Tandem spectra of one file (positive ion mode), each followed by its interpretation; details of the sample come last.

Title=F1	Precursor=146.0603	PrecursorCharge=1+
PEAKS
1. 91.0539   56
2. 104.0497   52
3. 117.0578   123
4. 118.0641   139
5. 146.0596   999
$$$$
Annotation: The ion is C9H8NO+. Class: Quinolines and derivatives. Confidence 0.99. Elutes at 3.5 min.
Peak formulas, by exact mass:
- 91.0539 C7H7+ (C2HNO lost)
- 104.0497 C7H6N+ (C2H2O lost)
- 117.0578 C8H7N+•
- 118.0641 C8H8N+ (CO lost)
- 146.0596 precursor

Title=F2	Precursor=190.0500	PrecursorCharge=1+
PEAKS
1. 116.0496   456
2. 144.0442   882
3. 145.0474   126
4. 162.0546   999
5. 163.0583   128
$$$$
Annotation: Putatively Kynurenic acid (C10H7NO3, [M+H]+): O=C(O)c1cc(O)c2ccccc2n1. Elutes at 3.7 min.
Peak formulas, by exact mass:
- 116.0496 C8H6N+ (C2H2O3 lost)
- 144.0442 C9H6NO+ (CH2O2 lost)
- 162.0546 C9H8NO2+ (CO lost)

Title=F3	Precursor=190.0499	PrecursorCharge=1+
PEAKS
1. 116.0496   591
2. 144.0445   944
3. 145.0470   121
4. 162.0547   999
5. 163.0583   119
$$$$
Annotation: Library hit: Kynurenic acid; C10H7NO3; [M+H]+; O=C(O)c1cc(O)c2ccccc2n1. Class: Organoheterocyclic compounds / Quinolines and derivatives. Elutes at 3.8 min.
Peak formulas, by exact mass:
- 116.0496 C8H6N+ (C2H2O3 lost)
- 144.0445 C9H6NO+ (CH2O2 lost)
- 162.0547 C9H8NO2+ (CO lost)

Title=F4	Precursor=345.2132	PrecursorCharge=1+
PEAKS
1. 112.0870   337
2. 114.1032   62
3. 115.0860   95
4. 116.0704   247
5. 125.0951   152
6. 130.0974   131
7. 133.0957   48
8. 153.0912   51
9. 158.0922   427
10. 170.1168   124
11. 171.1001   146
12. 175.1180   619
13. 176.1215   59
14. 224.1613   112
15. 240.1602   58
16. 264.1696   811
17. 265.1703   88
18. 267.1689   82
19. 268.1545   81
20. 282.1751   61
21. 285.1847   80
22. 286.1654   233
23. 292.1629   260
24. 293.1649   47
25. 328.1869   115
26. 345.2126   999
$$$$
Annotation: Likely formula C15H28N4O5 ([M+H]+, ion C15H29N4O5+). Class: Carboxylic acids and derivatives. Confidence 0.90. Elutes at 4.0 min.
Structure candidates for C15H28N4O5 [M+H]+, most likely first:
- 21% N=C(N)NCCCC(NC(=O)CCCCCCCC(=O)O)C(=O)O (in silico)
- 79% none of these
Peak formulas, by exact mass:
- 112.0870 C5H10N3+
- 114.1032 C5H12N3+
- 115.0860 C5H11N2O+
- 116.0704 C5H10NO2+
- 125.0951 C8H13O+
- 130.0974 C5H12N3O+
- 153.0912 C9H13O2+
- 158.0922 C6H12N3O2+
- 170.1168 C9H16NO2+
- 175.1180 C6H15N4O2+
- 224.1613 C8H22N3O4+
- 240.1602 C13H22NO3+
- 264.1696 C14H22N3O2+ (CH7NO3 lost)
- 267.1689 C14H23N2O3+ (CH6N2O2 lost)
- 268.1545 C14H22NO4+ (CH7N3O lost)
- 286.1654 C14H24NO5+ (CH5N3 lost)
- 328.1869 C15H26N3O5+ (NH3 lost)
- 345.2126 precursor

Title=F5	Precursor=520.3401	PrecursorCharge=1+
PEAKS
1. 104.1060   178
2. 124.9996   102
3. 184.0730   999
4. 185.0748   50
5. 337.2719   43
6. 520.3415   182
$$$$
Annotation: lysophosphatidylcholine; LPC 18:2; C26H50NO7P; [M+H]+. Elutes at 7.9 min.
Peak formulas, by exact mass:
- 104.1060 C5H14NO+
- 124.9996 C2H6O4P+
- 184.0730 C5H15NO4P+
- 337.2719 C21H37O3+
- 520.3415 precursor

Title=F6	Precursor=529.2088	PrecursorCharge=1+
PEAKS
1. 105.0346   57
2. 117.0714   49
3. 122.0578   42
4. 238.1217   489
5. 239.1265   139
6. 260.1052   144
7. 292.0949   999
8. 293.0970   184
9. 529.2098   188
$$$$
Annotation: Formula C32H30N2O4, ion [M+Na]+. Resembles Asperphenamate (O=C(NC(COC(=O)C(Cc1ccccc1)NC(=O)c1ccccc1)Cc1ccccc1)c1ccccc1) but not peak for peak; possibly an isomer. Elutes at 8.0 min.
Peak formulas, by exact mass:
- 122.0578 C5H9NNaO+
- 238.1217 C16H16NO+
- 529.2098 precursor

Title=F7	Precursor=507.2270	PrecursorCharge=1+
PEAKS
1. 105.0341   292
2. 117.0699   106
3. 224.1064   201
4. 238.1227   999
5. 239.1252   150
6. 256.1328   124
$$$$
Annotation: Asperphenamate, C32H30N2O4, [M+H]+, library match (level 2). SMILES O=C(NC(COC(=O)C(Cc1ccccc1)NC(=O)c1ccccc1)Cc1ccccc1)c1ccccc1. (Carboxylic acids and derivatives). Elutes at 8.0 min.
Peak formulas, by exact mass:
- 105.0341 C7H5O+ benzoyl
- 117.0699 C9H9+
- 224.1064 C15H14NO+ from *C(Cc1ccccc1)NC(=O)c1ccccc1
- 238.1227 C16H16NO+ from *CC(Cc1ccccc1)NC(=O)c1ccccc1
- 256.1328 C16H18NO2+

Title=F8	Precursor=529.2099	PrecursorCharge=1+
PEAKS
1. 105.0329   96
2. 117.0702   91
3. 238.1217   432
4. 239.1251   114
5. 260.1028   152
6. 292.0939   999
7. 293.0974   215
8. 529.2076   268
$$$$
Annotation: Level 3: C32H30N2O4 | [M+Na]+ | Asperphenamate or isomer | O=C(NC(COC(=O)C(Cc1ccccc1)NC(=O)c1ccccc1)Cc1ccccc1)c1ccccc1. Elutes at 8.0 min.
Peak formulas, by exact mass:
- 105.0329 C7H5O+
- 117.0702 C9H9+
- 238.1217 C16H16NO+
- 260.1028 C16H15NNaO+
- 292.0939 C16H15NNaO3+
- 529.2076 precursor

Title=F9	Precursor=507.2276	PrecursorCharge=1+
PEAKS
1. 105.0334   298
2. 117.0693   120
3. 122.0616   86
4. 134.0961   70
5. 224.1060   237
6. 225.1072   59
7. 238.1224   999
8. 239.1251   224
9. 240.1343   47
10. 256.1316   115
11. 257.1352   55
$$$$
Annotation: Asperphenamate, C32H30N2O4, [M+H]+, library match (level 2). SMILES O=C(NC(COC(=O)C(Cc1ccccc1)NC(=O)c1ccccc1)Cc1ccccc1)c1ccccc1. Compound class: Carboxylic acids and derivatives. Elutes at 8.0 min.
Peak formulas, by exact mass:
- 105.0334 C7H5O+ benzoyl
- 117.0693 C9H9+
- 134.0961 C9H12N+
- 224.1060 C15H14NO+ from *C(Cc1ccccc1)NC(=O)c1ccccc1
- 238.1224 C16H16NO+ from *CC(Cc1ccccc1)NC(=O)c1ccccc1
- 256.1316 C16H18NO2+

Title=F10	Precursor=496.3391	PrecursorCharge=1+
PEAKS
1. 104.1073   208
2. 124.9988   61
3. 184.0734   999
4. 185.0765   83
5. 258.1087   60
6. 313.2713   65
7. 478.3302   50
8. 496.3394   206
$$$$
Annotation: LPC 16:0, C24H50NO7P, [M+H]+; lysophosphatidylcholine by its class-specific fragments. Elutes at 8.1 min.
Peak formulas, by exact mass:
- 104.1073 C5H14NO+
- 124.9988 C2H6O4P+
- 184.0734 C5H15NO4P+
- 258.1087 C8H21NO6P+
- 313.2713 C19H37O3+
- 478.3302 C24H49NO6P+ (H2O lost)
- 496.3394 precursor

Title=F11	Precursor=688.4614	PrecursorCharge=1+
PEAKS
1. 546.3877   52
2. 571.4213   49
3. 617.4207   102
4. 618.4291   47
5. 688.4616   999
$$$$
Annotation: Likely formula C35H63N5O7 ([M+Na]+, ion C35H63N5NaO7+). Class: Peptidomimetics. Confidence 0.93. Elutes at 9.1 min.
Structure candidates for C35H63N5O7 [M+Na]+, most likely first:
- 14% CCCCCCCC(C)CC(C)C1OC(=O)C(C)NC(=O)C(C)NC(=O)C(CC(C)C)NC(=O)C(C(C)C)NC(=O)CNC(=O)C1C (in silico)
- 8% CC(C)CCCCC(C)(C)CCCC1CC(=O)NCC(=O)NC(C(C)C)C(=O)NC(CC(C)C)C(=O)NC(C)C(=O)NC(C)C(=O)O1
- 78% none of these
Peak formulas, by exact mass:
- 617.4207 C32H58N4NaO6+ (C3H5NO lost)
- 618.4291 C32H59N4NaO6+•
- 688.4616 precursor

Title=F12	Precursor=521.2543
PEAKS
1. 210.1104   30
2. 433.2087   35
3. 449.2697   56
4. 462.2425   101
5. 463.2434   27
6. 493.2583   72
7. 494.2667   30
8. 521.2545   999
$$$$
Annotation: Unassigned. Elutes at 10.1 min.

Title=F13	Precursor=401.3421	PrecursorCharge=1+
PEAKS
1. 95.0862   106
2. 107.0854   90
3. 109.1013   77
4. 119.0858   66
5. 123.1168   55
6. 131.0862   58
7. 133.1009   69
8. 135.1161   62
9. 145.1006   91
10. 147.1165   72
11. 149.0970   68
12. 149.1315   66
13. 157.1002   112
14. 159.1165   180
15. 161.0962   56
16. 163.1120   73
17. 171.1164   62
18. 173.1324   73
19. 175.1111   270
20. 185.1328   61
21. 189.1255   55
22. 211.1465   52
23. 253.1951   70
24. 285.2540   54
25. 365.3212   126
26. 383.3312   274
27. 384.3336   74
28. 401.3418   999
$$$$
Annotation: Likely formula C27H44O2 ([M+H]+, ion C27H45O2+). Class: Steroids and steroid derivatives. Confidence 0.94. Elutes at 11.1 min.
Structure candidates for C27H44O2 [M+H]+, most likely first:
- 30% 7-Oxocholesterol, CC(C)CCCC(C)C1CCC2C3C(=O)C=C4CC(O)CCC4(C)C3CCC12C
- 5% CC(C)CCCC(C)C1CCC2C3C(C=O)=C4CC(O)CCC4(C)C3CCC12C
- 5% alfacalcidol, C=C1C(=CC=C2CCCC3(C)C2CCC3C(C)CCCC(C)C)CC(O)CC1O
- 60% none of these
Peak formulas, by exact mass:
- 95.0862 C7H11+
- 107.0854 C8H11+
- 109.1013 C8H13+
- 119.0858 C9H11+
- 123.1168 C9H15+
- 131.0862 C10H11+
- 133.1009 C10H13+
- 135.1161 C10H15+
- 145.1006 C11H13+
- 147.1165 C11H15+
- 149.1315 C11H17+
- 157.1002 C12H13+
- 159.1165 C12H15+
- 161.0962 C11H13O+
- 163.1120 C11H15O+
- 171.1164 C13H15+
- 173.1324 C13H17+
- 175.1111 C12H15O+
- 185.1328 C14H17+
- 211.1465 C16H19+
- 365.3212 C27H41+ (2 H2O lost)
- 383.3312 C27H43O+ (H2O lost)
- 401.3418 precursor

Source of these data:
Study organism: Homo sapiens
Acquired on: maXis
Project: Mattress Dust
MassIVE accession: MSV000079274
